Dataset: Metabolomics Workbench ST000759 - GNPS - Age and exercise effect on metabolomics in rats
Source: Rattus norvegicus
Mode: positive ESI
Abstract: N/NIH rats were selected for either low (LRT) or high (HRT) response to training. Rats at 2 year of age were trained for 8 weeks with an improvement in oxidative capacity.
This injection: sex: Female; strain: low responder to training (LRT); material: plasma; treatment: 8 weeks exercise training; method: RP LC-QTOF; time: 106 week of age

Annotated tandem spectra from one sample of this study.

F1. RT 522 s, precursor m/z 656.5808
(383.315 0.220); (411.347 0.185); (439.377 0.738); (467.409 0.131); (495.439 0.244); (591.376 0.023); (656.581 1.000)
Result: [M+NH4]+ of TG 36:0, C39H74O6 (rule-based lipid annotation).
Fragment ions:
- 656.581: C39H78NO6+ precursor
- 495.439: C31H59O4+
- 467.409: C29H55O4+
- 439.377: C27H51O4+
- 411.347: C25H47O4+
- 383.315: C23H43O4+

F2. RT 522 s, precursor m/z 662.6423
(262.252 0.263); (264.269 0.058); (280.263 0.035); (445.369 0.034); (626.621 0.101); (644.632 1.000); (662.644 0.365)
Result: Ion C43H84NO3+, likely [M+H]+ of C43H83NO3; structure open.
Fragment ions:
- 662.644: C43H84NO3+ precursor
- 644.632: C43H82NO2+ (H2O lost)
- 626.621: C43H80NO+ (2 H2O lost)
- 264.269: C18H34N+
- 262.252: C18H32N+

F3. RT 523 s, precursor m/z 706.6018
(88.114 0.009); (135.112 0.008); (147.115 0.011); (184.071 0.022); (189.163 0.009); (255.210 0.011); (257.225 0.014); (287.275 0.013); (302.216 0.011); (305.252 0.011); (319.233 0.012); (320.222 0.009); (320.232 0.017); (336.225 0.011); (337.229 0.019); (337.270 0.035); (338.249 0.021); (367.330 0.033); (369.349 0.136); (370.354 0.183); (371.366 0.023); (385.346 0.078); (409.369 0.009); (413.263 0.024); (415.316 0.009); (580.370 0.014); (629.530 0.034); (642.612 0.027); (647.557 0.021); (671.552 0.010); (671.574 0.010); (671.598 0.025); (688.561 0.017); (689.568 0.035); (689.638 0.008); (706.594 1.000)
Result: No confident match or formula.

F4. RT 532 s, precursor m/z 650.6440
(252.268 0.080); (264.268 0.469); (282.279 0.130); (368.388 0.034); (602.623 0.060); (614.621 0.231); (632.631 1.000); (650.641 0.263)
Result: Level 3: Cer 18:1;O2/24:0 | C42H83NO3 | [M+H]+.
Fragment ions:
- 650.641: C42H84NO3+ precursor
- 632.631: C42H82NO2+ (H2O lost)
- 614.621: C42H80NO+ (2 H2O lost)
- 602.623: C41H80NO+ (CH4O2 lost)
- 282.279: C18H36NO+
- 264.268: C18H34N+
- 252.268: C17H34N+

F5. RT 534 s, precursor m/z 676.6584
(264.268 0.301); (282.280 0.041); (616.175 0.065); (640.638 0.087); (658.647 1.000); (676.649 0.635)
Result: [M+H]+ of Cer 18:1;O2/26:1, C44H85NO3 (rule-based lipid annotation). Double-bond positions are not determined.
Fragment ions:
- 658.647: C44H84NO2+ (H2O lost)
- 640.638: C44H82NO+ (2 H2O lost)
- 282.280: C18H36NO+
- 264.268: C18H34N+

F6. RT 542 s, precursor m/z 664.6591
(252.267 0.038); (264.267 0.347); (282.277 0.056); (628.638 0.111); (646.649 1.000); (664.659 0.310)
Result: Level 3: Cer 18:1;O2/25:0 | C43H85NO3 | [M+H]+.
Fragment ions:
- 664.659: C43H86NO3+ precursor
- 646.649: C43H84NO2+ (H2O lost)
- 628.638: C43H82NO+ (2 H2O lost)
- 264.267: C18H34N+

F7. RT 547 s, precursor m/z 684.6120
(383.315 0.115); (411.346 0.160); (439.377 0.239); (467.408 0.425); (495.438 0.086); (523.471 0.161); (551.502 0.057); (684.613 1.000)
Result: triacylglycerol; TG 38:0; C41H78O6; [M+NH4]+. Sum composition; the individual chains are not resolved.
Fragment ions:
- 684.613: C41H82NO6+ precursor
- 551.502: C35H67O4+
- 523.471: C33H63O4+
- 495.438: C31H59O4+
- 467.408: C29H55O4+
- 439.377: C27H51O4+
- 411.346: C25H47O4+
- 383.315: C23H43O4+

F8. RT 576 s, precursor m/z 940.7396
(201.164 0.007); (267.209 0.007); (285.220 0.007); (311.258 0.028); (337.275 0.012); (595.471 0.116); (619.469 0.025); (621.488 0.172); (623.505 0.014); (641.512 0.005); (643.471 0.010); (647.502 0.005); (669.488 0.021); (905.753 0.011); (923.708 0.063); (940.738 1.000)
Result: Lipid: TG 58:12 (C61H94O6, [M+NH4]+). Only the total of carbons and double bonds is known.
Fragment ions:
- 940.738: C61H98NO6+ precursor
- 923.708: C61H95O6+ (NH3 lost)
- 669.488: C45H65O4+
- 643.471: C43H63O4+
- 623.505: C41H67O4+
- 621.488: C41H65O4+
- 619.469: C41H63O4+
- 595.471: C39H63O4+
- 337.275: C21H37O3+
- 311.258: C19H35O3+
- 285.220: C20H29O+
- 267.209: C20H27+
- 201.164: C15H21+

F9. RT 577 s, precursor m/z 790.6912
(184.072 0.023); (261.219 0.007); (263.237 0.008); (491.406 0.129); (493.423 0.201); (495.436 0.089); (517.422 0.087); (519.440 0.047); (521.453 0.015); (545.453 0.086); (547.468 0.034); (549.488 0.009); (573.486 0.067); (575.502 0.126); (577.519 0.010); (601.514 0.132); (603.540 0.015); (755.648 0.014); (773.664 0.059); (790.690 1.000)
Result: triacylglycerol; TG 46:3; C49H88O6; [M+NH4]+.
Fragment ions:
- 790.690: C49H92NO6+ precursor
- 773.664: C49H89O6+ (NH3 lost)
- 577.519: C37H69O4+
- 575.502: C37H67O4+
- 573.486: C37H65O4+
- 549.488: C35H65O4+
- 519.440: C33H59O4+
- 493.423: C31H57O4+

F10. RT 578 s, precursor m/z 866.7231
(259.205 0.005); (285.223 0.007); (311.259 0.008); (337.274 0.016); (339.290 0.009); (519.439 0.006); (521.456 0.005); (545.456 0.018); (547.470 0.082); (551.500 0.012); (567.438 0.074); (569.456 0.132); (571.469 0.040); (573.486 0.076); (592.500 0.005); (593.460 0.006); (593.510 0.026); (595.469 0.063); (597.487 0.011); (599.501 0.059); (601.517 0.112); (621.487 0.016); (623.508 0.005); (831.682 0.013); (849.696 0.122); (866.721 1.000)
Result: Lipid: TG 52:7 (C55H92O6, [M+NH4]+). Only the total of carbons and double bonds is known.
Fragment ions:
- 866.721: C55H96NO6+ precursor
- 849.696: C55H93O6+ (NH3 lost)
- 831.682: C55H91O5+ (H2O + NH3 lost)
- 621.487: C41H65O4+
- 601.517: C39H69O4+
- 599.501: C39H67O4+
- 597.487: C39H65O4+
- 595.469: C39H63O4+
- 593.510: C37H69O5+
- 593.460: C39H61O4+
- 573.486: C37H65O4+
- 571.469: C37H63O4+
- 569.456: C37H61O4+
- 567.438: C37H59O4+
- 547.470: C35H63O4+
- 545.456: C35H61O4+
- 519.439: C33H59O4+
- 339.290: C21H39O3+
- 337.274: C21H37O3+
- 311.259: C19H35O3+
- 285.223: C20H29O+
- 259.205: C18H27O+

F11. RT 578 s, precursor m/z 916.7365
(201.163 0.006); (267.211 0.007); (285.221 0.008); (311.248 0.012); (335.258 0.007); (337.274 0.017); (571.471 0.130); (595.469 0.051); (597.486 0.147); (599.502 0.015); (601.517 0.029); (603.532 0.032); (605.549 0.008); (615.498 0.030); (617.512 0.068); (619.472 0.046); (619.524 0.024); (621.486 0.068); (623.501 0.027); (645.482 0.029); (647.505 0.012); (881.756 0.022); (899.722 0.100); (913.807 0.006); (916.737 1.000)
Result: [M+NH4]+ of TG 56:10, C59H94O6 (rule-based lipid annotation). Only the total of carbons and double bonds is known.
Fragment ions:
- 916.737: C59H98NO6+ precursor
- 647.505: C43H67O4+
- 623.501: C41H67O4+
- 621.486: C41H65O4+
- 619.472: C41H63O4+
- 617.512: C39H69O5+
- 615.498: C39H67O5+
- 605.549: C39H73O4+
- 603.532: C39H71O4+
- 601.517: C39H69O4+
- 599.502: C39H67O4+
- 597.486: C39H65O4+
- 595.469: C39H63O4+
- 571.471: C37H63O4+
- 337.274: C21H37O3+
- 335.258: C21H35O3+
- 285.221: C20H29O+
- 267.211: C20H27+
- 201.163: C15H21+

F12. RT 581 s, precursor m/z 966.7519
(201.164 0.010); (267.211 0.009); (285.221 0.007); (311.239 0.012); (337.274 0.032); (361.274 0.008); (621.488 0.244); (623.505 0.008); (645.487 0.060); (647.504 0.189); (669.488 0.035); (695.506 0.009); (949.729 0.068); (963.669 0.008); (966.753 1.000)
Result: [M+NH4]+ of TG 60:13, C63H96O6 (rule-based lipid annotation).
Fragment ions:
- 966.753: C63H100NO6+ precursor
- 949.729: C63H97O6+ (NH3 lost)
- 669.488: C45H65O4+
- 647.504: C43H67O4+
- 645.487: C43H65O4+
- 621.488: C41H65O4+
- 337.274: C21H37O3+
- 311.239: C22H31O+

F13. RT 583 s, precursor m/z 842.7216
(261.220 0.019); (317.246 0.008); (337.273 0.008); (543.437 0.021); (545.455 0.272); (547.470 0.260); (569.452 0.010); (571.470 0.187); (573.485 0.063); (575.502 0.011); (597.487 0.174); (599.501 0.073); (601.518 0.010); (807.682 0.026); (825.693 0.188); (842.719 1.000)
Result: triacylglycerol; TG 50:5; C53H92O6; [M+NH4]+. Only the total of carbons and double bonds is known.
Fragment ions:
- 842.719: C53H96NO6+ precursor
- 825.693: C53H93O6+ (NH3 lost)
- 807.682: C53H91O5+ (H2O + NH3 lost)
- 599.501: C39H67O4+
- 597.487: C39H65O4+
- 575.502: C37H67O4+
- 573.485: C37H65O4+
- 571.470: C37H63O4+
- 547.470: C35H63O4+
- 545.455: C35H61O4+
- 261.220: C18H29O+

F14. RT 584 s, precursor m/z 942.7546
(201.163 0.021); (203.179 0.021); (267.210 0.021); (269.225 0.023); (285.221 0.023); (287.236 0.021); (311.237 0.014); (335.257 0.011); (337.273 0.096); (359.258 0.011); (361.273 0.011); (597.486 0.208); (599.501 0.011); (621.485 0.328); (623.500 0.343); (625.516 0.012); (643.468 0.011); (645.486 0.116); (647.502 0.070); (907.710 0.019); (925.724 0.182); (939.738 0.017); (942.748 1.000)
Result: Level 3: TG 58:11 | C61H96O6 | [M+NH4]+. Sum composition; the individual chains are not resolved.
Fragment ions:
- 942.748: C61H100NO6+ precursor
- 925.724: C61H97O6+ (NH3 lost)
- 647.502: C43H67O4+
- 645.486: C43H65O4+
- 623.500: C41H67O4+
- 621.485: C41H65O4+
- 597.486: C39H65O4+
- 337.273: C21H37O3+
- 287.236: C20H31O+
- 285.221: C20H29O+
- 269.225: C20H29+
- 267.210: C20H27+
- 203.179: C15H23+
- 201.163: C15H21+

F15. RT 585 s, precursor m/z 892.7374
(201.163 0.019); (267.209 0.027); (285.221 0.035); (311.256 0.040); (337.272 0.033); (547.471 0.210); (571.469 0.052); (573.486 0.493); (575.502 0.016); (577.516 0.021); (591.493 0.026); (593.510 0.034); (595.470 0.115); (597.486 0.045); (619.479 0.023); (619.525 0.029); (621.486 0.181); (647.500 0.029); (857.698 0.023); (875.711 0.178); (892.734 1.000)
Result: triacylglycerol; TG 54:8; C57H94O6; [M+NH4]+. Sum composition; the individual chains are not resolved.
Fragment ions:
- 892.734: C57H98NO6+ precursor
- 875.711: C57H95O6+ (NH3 lost)
- 857.698: C57H93O5+ (H2O + NH3 lost)
- 647.500: C43H67O4+
- 621.486: C41H65O4+
- 597.486: C39H65O4+
- 595.470: C39H63O4+
- 577.516: C37H69O4+
- 573.486: C37H65O4+
- 571.469: C37H63O4+
- 547.471: C35H63O4+
- 337.272: C21H37O3+
- 285.221: C20H29O+
- 267.209: C20H27+

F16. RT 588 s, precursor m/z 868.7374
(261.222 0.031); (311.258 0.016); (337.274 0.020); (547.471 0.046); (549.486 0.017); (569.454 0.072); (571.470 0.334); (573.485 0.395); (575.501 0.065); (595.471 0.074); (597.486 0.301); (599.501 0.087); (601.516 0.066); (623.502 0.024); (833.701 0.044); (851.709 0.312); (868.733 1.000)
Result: [M+NH4]+ of TG 52:6, C55H94O6 (rule-based lipid annotation). Sum composition; the individual chains are not resolved.
Fragment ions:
- 868.733: C55H98NO6+ precursor
- 851.709: C55H95O6+ (NH3 lost)
- 833.701: C55H93O5+ (H2O + NH3 lost)
- 623.502: C41H67O4+
- 601.516: C39H69O4+
- 599.501: C39H67O4+
- 597.486: C39H65O4+
- 595.471: C39H63O4+
- 575.501: C37H67O4+
- 573.485: C37H65O4+
- 571.470: C37H63O4+
- 569.454: C37H61O4+
- 549.486: C35H65O4+
- 547.471: C35H63O4+
- 337.274: C21H37O3+
- 261.222: C18H29O+

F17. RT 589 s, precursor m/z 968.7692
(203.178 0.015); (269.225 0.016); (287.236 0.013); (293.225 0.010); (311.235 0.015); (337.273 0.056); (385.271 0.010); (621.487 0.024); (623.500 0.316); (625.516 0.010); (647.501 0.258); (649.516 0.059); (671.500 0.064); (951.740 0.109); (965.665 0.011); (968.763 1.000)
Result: Level 3: TG 60:12 | C63H98O6 | [M+NH4]+.
Fragment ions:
- 968.763: C63H102NO6+ precursor
- 951.740: C63H99O6+ (NH3 lost)
- 671.500: C45H67O4+
- 649.516: C43H69O4+
- 647.501: C43H67O4+
- 623.500: C41H67O4+
- 621.487: C41H65O4+
- 337.273: C21H37O3+
- 311.235: C22H31O+
- 287.236: C20H31O+
- 269.225: C20H29+

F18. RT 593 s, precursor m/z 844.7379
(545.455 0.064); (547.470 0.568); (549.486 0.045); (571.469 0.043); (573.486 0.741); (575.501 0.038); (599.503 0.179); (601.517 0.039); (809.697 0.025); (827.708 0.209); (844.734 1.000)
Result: triacylglycerol; TG 50:4; C53H94O6; [M+NH4]+.
Fragment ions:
- 844.734: C53H98NO6+ precursor
- 827.708: C53H95O6+ (NH3 lost)
- 601.517: C39H69O4+
- 599.503: C39H67O4+
- 575.501: C37H67O4+
- 573.486: C37H65O4+
- 571.469: C37H63O4+
- 549.486: C35H65O4+
- 547.470: C35H63O4+
- 545.455: C35H61O4+
